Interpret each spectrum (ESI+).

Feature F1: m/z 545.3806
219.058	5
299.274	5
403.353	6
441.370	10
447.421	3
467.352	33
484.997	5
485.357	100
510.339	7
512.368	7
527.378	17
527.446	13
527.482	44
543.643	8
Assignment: No confident match or formula. Retention time: 5.0 min.

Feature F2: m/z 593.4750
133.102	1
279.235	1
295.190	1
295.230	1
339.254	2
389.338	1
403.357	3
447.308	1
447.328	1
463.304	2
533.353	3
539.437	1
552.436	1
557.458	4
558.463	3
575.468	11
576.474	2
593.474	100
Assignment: The ion is C36H65O6+. Class: Fatty Acyls. Retention time: 2.3 min.
Peak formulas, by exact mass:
  m/z 133.102 C10H13+
  m/z 295.190 C17H27O4+
  m/z 339.254 C20H35O4+
  m/z 389.338 C26H45O2+
  m/z 403.357 C27H47O2+
  m/z 557.458 C36H61O4+ (loss of 2 H2O)
  m/z 558.463 C36H62O4+•
  m/z 575.468 C36H63O5+ (loss of H2O)
  m/z 576.474 C36H64O5+•
  m/z 593.474 C36H65O6+ (precursor)

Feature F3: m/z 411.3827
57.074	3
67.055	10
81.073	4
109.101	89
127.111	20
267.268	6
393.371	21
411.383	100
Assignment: The ion is C26H51O3+. Class: Fatty Acyls. Retention time: 4.6 min.
Peak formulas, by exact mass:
  m/z 67.055 C5H7+
  m/z 109.101 C8H13+
  m/z 127.111 C8H15O+
  m/z 267.268 C18H35O+
  m/z 393.371 C26H49O2+ (loss of H2O)
  m/z 411.383 C26H51O3+ (precursor)

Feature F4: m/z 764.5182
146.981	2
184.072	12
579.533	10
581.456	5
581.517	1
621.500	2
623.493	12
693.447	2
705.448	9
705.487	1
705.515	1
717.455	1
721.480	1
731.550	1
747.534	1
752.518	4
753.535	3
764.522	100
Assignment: The ion is C41H76NNaO8P+. Class: Glycerophospholipids. Retention time: 5.7 min.
Peak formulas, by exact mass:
  m/z 146.981 C2H5NaO4P+
  m/z 693.447 C37H67NaO8P+ (loss of C4H9N)
  m/z 705.448 C38H67NaO8P+ (loss of C3H9N)
  m/z 705.487 C41H70O7P+ (loss of H6NNaO)
  m/z 705.515 C40H75NaO6P+ (loss of CHNO2)
  m/z 721.480 C39H71NaO8P+ (loss of C2H5N)
  m/z 764.522 C41H76NNaO8P+ (precursor)

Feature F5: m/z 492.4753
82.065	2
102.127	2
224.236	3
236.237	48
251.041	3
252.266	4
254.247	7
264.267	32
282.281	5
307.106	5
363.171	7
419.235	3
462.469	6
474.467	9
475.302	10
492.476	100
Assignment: The ion is C32H62NO2+. Class: Sphingolipids. Retention time: 5.2 min.
Peak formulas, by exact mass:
  m/z 82.065 C5H8N+
  m/z 224.236 C15H30N+
  m/z 236.237 C16H30N+
  m/z 252.266 C17H34N+
  m/z 254.247 C16H32NO+
  m/z 264.267 C18H34N+
  m/z 282.281 C18H36NO+
  m/z 462.469 C31H60NO+ (loss of CH2O)
  m/z 474.467 C32H60NO+ (loss of H2O)
  m/z 492.476 C32H62NO2+ (precursor)

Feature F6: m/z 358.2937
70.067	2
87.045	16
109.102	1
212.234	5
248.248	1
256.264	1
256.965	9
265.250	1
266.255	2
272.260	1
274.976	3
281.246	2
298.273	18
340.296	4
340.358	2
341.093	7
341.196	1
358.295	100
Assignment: The ion is C20H40NO4+. Retention time: 2.9 min.
Peak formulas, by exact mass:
  m/z 87.045 C4H7O2+
  m/z 109.102 C8H13+
  m/z 256.264 C16H34NO+
  m/z 265.250 C18H33O+ (loss of C2H7NO3)
  m/z 272.260 C16H34NO2+ (loss of C4H6O2)
  m/z 281.246 C18H33O2+ (loss of C2H7NO2)
  m/z 298.273 C18H36NO2+ (loss of C2H4O2)
  m/z 358.295 C20H40NO4+ (precursor)

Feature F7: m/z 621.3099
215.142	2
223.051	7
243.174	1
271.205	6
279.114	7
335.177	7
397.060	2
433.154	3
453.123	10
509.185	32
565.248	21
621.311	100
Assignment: Ion C33H51O7P2+, likely [M+H]+ of C33H50O7P2; structure open. Class: Benzene and substituted derivatives. Retention time: 4.7 min.
Peak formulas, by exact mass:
  m/z 215.142 C15H19O+
  m/z 223.051 C11H12O3P+
  m/z 271.205 C19H27O+
  m/z 279.114 C15H20O3P+
  m/z 397.060 C17H19O7P2+
  m/z 433.154 C19H31O7P2+
  m/z 453.123 C21H27O7P2+
  m/z 509.185 C25H35O7P2+
  m/z 565.248 C29H43O7P2+ (loss of C4H8)
  m/z 621.311 C33H51O7P2+ (precursor)
Structure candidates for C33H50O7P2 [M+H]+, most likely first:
  0.30 CC(C)(C)c1ccc(OP2OCC3(CO2)COP(=O)(Oc2ccc(C(C)(C)C)cc2C(C)(C)C)OC3)c(C(C)(C)C)c1
  0.04 CC(C)(C)c1ccc(OP2(=O)OCC3(CO2)COP(=O)(c2ccc(C(C)(C)C)cc2C(C)(C)C)OC3)c(C(C)(C)C)c1 (in silico)
  0.66 something else

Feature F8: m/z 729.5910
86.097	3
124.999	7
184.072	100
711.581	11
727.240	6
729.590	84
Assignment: Fragments are those of a sphingomyelin. Mass fits SM 36:2;O2, C41H81N2O6P, as [M+H]+. Retention time: 6.0 min.
Peak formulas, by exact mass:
  m/z 124.999 C2H6O4P+
  m/z 184.072 C5H15NO4P+
  m/z 711.581 C41H80N2O5P+ (loss of H2O)
  m/z 729.590 C41H82N2O6P+ (precursor)

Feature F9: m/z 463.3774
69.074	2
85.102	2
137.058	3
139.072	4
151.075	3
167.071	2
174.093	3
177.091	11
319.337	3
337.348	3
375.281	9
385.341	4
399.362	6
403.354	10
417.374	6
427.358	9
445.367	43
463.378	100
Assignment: Ion C29H51O4+, likely [M+H]+ of C29H50O4; structure open. Retention time: 5.0 min.
Peak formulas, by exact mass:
  m/z 85.102 C6H13+
  m/z 151.075 C9H11O2+
  m/z 167.071 C9H11O3+
  m/z 177.091 C11H13O2+
  m/z 319.337 C23H43+
  m/z 337.348 C23H45O+
  m/z 399.362 C28H47O+ (loss of CH2O2 + H2O)
  m/z 403.354 C27H47O2+ (loss of C2H4O2)
  m/z 417.374 C28H49O2+ (loss of CH2O2)
  m/z 427.358 C29H47O2+ (loss of 2 H2O)
  m/z 445.367 C29H49O3+ (loss of H2O)
  m/z 463.378 C29H51O4+ (precursor)
Structure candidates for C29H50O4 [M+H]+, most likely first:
  0.12 CC1=C(C)C(=O)C2(CCC(C)(O)CCCC(C)CCCC(C)CCCC(C)C)OC2(C)C1=O
  0.11 Alpha-Tocospiro A, CC(=O)C1(O)C(C)=C(C)C(=O)C12CCC(C)(CCCC(C)CCCC(C)CCCC(C)C)O2
  0.11 CC1=C(CCC(C)(O)CCCC(C)CCCC(C)CCCC(C)C)C(=O)C2(C)OC2(C)C1=O
  0.05 CC(=O)C12OC(C)(CCCC(C)CCCC(C)CCCC(C)C)CCC1(O)C(=O)C(C)=C2C
  0.03 CC1=C2CCC(C)(CCCC(C)CCCC(C)CCCC(C)C)OC23OC3(C)C(C)(O)C1=O
  0.58 something else

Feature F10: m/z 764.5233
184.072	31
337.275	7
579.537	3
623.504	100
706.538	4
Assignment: The ion is C43H75NO8P+. Class: Glycerophospholipids. Retention time: 6.1 min.
Peak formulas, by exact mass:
  m/z 184.072 C5H15NO4P+
  m/z 337.275 C21H37O3+
  m/z 623.504 C41H67O4+

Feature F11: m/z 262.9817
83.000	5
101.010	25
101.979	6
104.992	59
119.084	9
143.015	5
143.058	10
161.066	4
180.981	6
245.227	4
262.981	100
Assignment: No annotation. Retention time: 3.5 min.

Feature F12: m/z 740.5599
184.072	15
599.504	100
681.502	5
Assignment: The ion is C42H79NO7P+. Retention time: 6.0 min.
Peak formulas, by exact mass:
  m/z 184.072 C5H15NO4P+
  m/z 599.504 C39H67O4+

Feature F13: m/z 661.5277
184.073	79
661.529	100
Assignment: Ion C36H74N2O6P+, likely [M+H]+ of C36H73N2O6P; structure open. Class: Sphingolipids. Retention time: 4.7 min.
Peak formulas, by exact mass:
  m/z 184.073 C5H15NO4P+
  m/z 661.529 C36H74N2O6P+ (precursor)

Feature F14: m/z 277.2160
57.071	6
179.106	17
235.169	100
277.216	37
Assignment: Ion C18H29O2+, likely [M+H]+ of C18H28O2; structure open. Retention time: 5.3 min.
Peak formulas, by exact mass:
  m/z 179.106 C11H15O2+ (loss of C7H14)
  m/z 235.169 C15H23O2+ (loss of C3H6)
  m/z 277.216 C18H29O2+ (precursor)

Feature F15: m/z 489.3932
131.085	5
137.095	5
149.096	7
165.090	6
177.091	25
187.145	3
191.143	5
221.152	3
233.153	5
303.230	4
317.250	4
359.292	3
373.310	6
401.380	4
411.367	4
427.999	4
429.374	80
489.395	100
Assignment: The ion is C31H53O4+. Retention time: 5.7 min.
Peak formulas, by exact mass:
  m/z 131.085 C10H11+
  m/z 137.095 C9H13O+
  m/z 149.096 C10H13O+
  m/z 165.090 C10H13O2+
  m/z 177.091 C11H13O2+
  m/z 191.143 C13H19O+
  m/z 233.153 C15H21O2+
  m/z 303.230 C20H31O2+
  m/z 373.310 C25H41O2+
  m/z 401.380 C28H49O+ (loss of C3H4O3)
  m/z 429.374 C29H49O2+ (loss of C2H4O2)
  m/z 489.395 C31H53O4+ (precursor)

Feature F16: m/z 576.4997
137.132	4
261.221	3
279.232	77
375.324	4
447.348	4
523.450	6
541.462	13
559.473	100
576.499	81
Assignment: Ion C36H66NO4+, likely [M+NH4]+ of C36H62O4; structure open. Class: Fatty Acyls. Retention time: 4.0 min.
Peak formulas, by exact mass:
  m/z 279.232 C18H31O2+
  m/z 447.348 C28H47O4+
  m/z 523.450 C36H59O2+ (loss of 2 H2O + NH3)
  m/z 541.462 C36H61O3+ (loss of H2O + NH3)
  m/z 559.473 C36H63O4+ (loss of NH3)
  m/z 576.499 C36H66NO4+ (precursor)

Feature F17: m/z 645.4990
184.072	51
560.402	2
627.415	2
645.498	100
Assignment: SM 30:2;O2, C35H69N2O6P, [M+H]+; sphingomyelin by its class-specific fragments. Retention time: 3.8 min.
Peak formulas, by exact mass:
  m/z 184.072 C5H15NO4P+
  m/z 645.498 C35H70N2O6P+ (precursor)

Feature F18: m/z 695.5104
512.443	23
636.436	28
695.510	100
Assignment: Ion C37H73N2NaO6P+, likely [M+Na]+ of C37H73N2O6P; structure open. Class: Sphingolipids. Retention time: 4.5 min.
Peak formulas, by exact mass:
  m/z 636.436 C34H64NNaO6P+ (loss of C3H9N)
  m/z 695.510 C37H73N2NaO6P+ (precursor)

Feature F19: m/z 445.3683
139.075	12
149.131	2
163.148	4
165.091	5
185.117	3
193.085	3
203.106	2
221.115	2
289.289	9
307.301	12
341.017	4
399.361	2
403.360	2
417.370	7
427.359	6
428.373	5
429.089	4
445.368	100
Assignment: The ion is C29H49O3+. Retention time: 5.5 min.
Peak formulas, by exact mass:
  m/z 139.075 C8H11O2+
  m/z 149.131 C11H17+
  m/z 163.148 C12H19+
  m/z 165.091 C10H13O2+
  m/z 185.117 C10H17O3+
  m/z 193.085 C11H13O3+
  m/z 203.106 C13H15O2+
  m/z 289.289 C21H37+
  m/z 307.301 C21H39O+
  m/z 399.361 C28H47O+ (loss of CH2O2)
  m/z 417.370 C28H49O2+ (loss of CO)
  m/z 427.359 C29H47O2+ (loss of H2O)
  m/z 445.368 C29H49O3+ (precursor)

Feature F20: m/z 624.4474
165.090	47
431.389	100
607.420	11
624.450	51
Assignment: Ion C35H62NO8+, likely [M+NH4]+ of C35H58O8; structure open. Class: Prenol lipids. Retention time: 3.2 min.
Peak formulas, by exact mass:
  m/z 165.090 C10H13O2+
  m/z 431.389 C29H51O2+
  m/z 607.420 C35H59O8+ (loss of NH3)
  m/z 624.450 C35H62NO8+ (precursor)
Structure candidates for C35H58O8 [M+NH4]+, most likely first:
  0.23 Cc1c(C)c2c(c(C)c1OC1OC(C(=O)O)C(O)C(O)C1O)CCC(C)(CCCC(C)CCCC(C)CCCC(C)C)O2 (in silico)
  0.77 something else

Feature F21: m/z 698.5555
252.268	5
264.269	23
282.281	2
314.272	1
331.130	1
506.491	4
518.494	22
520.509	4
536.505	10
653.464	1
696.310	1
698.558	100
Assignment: Head-group and chain ions give hexosylceramide: HexCer 18:1;O2/16:1, C40H75NO8, [M+H]+. Retention time: 6.0 min.
Peak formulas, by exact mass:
  m/z 252.268 C17H34N+
  m/z 264.269 C18H34N+
  m/z 282.281 C18H36NO+
  m/z 506.491 C33H64NO2+
  m/z 518.494 C34H64NO2+
  m/z 520.509 C34H66NO2+
  m/z 536.505 C34H66NO3+
  m/z 698.558 C40H76NO8+ (precursor)

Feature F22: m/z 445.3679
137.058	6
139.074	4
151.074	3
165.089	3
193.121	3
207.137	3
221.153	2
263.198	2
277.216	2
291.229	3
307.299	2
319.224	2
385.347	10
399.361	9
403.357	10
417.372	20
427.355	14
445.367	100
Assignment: The ion is C29H49O3+. Retention time: 5.0 min.
Peak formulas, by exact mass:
  m/z 137.058 C8H9O2+
  m/z 151.074 C9H11O2+
  m/z 193.121 C12H17O2+
  m/z 207.137 C13H19O2+
  m/z 221.153 C14H21O2+
  m/z 277.216 C18H29O2+
  m/z 291.229 C19H31O2+
  m/z 307.299 C21H39O+
  m/z 319.224 C20H31O3+
  m/z 385.347 C27H45O+ (loss of C2H4O2)
  m/z 399.361 C28H47O+ (loss of CH2O2)
  m/z 403.357 C27H47O2+ (loss of C2H2O)
  m/z 417.372 C28H49O2+ (loss of CO)
  m/z 427.355 C29H47O2+ (loss of H2O)
  m/z 445.367 C29H49O3+ (precursor)

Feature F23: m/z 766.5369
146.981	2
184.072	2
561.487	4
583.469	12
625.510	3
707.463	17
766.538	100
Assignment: The ion is C41H78NNaO8P+. Class: Glycerophospholipids. Retention time: 6.1 min.
Peak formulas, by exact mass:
  m/z 146.981 C2H5NaO4P+
  m/z 707.463 C38H69NaO8P+ (loss of C3H9N)
  m/z 766.538 C41H78NNaO8P+ (precursor)

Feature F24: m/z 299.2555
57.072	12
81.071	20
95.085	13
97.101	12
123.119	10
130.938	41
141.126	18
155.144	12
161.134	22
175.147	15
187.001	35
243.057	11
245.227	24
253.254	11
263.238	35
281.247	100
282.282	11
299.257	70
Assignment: Ion C18H35O3+, likely [M+H]+ of C18H34O3; structure open. Class: Fatty Acyls. Retention time: 2.9 min.
Peak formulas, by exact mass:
  m/z 81.071 C6H9+
  m/z 95.085 C7H11+
  m/z 97.101 C7H13+
  m/z 141.126 C9H17O+
  m/z 155.144 C10H19O+
  m/z 245.227 C18H29+ (loss of 3 H2O)
  m/z 263.238 C18H31O+ (loss of 2 H2O)
  m/z 281.247 C18H33O2+ (loss of H2O)
  m/z 299.257 C18H35O3+ (precursor)
Structure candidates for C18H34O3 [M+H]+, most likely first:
  0.16 10-Oxooctadecanoic acid, CCCCCCCCC(=O)CCCCCCCCC(=O)O
  0.07 FA 18:1+1O, CCCCCCCCC1OC1CCCCCCCC(=O)O
  0.04 9-Oxooctadecanoic acid, CCCCCCCCCC(=O)CCCCCCCC(=O)O
  0.04 8-oxo-octadecanoic acid, CCCCCCCCCCC(=O)CCCCCCC(=O)O
  0.69 something else

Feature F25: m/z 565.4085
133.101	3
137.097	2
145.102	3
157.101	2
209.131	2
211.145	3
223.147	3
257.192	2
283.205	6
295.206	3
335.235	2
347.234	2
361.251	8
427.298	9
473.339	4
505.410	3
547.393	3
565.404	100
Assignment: The ion is C40H53O2+. Class: Prenol lipids. Retention time: 4.4 min.
Peak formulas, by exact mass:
  m/z 133.101 C10H13+
  m/z 137.097 C9H13O+
  m/z 145.102 C11H13+
  m/z 157.101 C12H13+
  m/z 209.131 C16H17+
  m/z 223.147 C17H19+
  m/z 283.205 C20H27O+
  m/z 295.206 C21H27O+
  m/z 335.235 C24H31O+
  m/z 347.234 C25H31O+
  m/z 361.251 C26H33O+
  m/z 427.298 C31H39O+
  m/z 473.339 C33H45O2+ (loss of C7H8)
  m/z 547.393 C40H51O+ (loss of H2O)
  m/z 565.404 C40H53O2+ (precursor)

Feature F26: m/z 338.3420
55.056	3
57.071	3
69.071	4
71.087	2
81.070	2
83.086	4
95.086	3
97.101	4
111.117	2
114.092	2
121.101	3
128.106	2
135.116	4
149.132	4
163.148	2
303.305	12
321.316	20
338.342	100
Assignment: The ion is C22H44NO+. Class: Fatty Acyls. Retention time: 4.5 min.
Peak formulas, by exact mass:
  m/z 81.070 C6H9+
  m/z 83.086 C6H11+
  m/z 95.086 C7H11+
  m/z 97.101 C7H13+
  m/z 111.117 C8H15+
  m/z 114.092 C6H12NO+
  m/z 121.101 C9H13+
  m/z 128.106 C7H14NO+
  m/z 135.116 C10H15+
  m/z 149.132 C11H17+
  m/z 163.148 C12H19+
  m/z 303.305 C22H39+ (loss of H2O + NH3)
  m/z 321.316 C22H41O+ (loss of NH3)
  m/z 338.342 C22H44NO+ (precursor)

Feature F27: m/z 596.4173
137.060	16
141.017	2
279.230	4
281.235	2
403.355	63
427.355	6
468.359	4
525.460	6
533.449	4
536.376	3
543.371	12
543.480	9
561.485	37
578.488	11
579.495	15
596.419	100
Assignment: Ion C33H58NO8+, likely [M+NH4]+ of C33H54O8; structure open. Retention time: 2.9 min.
Peak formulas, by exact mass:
  m/z 137.060 C8H9O2+
  m/z 279.230 C18H31O2+
  m/z 403.355 C27H47O2+
  m/z 427.355 C29H47O2+
  m/z 543.371 C29H53NO8+•
  m/z 596.419 C33H58NO8+ (precursor)

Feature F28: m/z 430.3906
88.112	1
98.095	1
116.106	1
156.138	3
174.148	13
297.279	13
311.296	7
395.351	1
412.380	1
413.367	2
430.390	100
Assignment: The ion is C25H52NO4+. Class: Fatty Acyls. Retention time: 4.3 min.
Peak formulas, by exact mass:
  m/z 88.112 C5H14N+
  m/z 98.095 C6H12N+
  m/z 116.106 C6H14NO+
  m/z 156.138 C9H18NO+
  m/z 174.148 C9H20NO2+
  m/z 297.279 C19H37O2+
  m/z 311.296 C20H39O2+
  m/z 395.351 C25H47O3+ (loss of H2O + NH3)
  m/z 412.380 C25H50NO3+ (loss of H2O)
  m/z 430.390 C25H52NO4+ (precursor)

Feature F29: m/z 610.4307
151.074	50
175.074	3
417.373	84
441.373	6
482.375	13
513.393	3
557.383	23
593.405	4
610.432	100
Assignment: Ion C34H60NO8+, likely [M+NH4]+ of C34H56O8; structure open. Class: Prenol lipids. Retention time: 3.0 min.
Peak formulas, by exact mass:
  m/z 151.074 C9H11O2+
  m/z 417.373 C28H49O2+
  m/z 441.373 C30H49O2+
  m/z 482.375 C32H50O3+•
  m/z 557.383 C34H53O6+ (loss of 2 H2O + NH3)
  m/z 593.405 C34H57O8+ (loss of NH3)
  m/z 610.432 C34H60NO8+ (precursor)
Structure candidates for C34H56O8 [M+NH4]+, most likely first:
  0.19 Cc1c(OC2OC(C(=O)O)C(O)C(O)C2O)cc2c(c1C)OC(C)(CCCC(C)CCCC(C)CCCC(C)C)CC2 (in silico)
  0.81 something else

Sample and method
Run type: pooled QC
Method: QTOF positive mode
Study: Metabolomics Workbench ST000685 - GNPS - Lipidomics analysis for human liver cell lines
Keywords: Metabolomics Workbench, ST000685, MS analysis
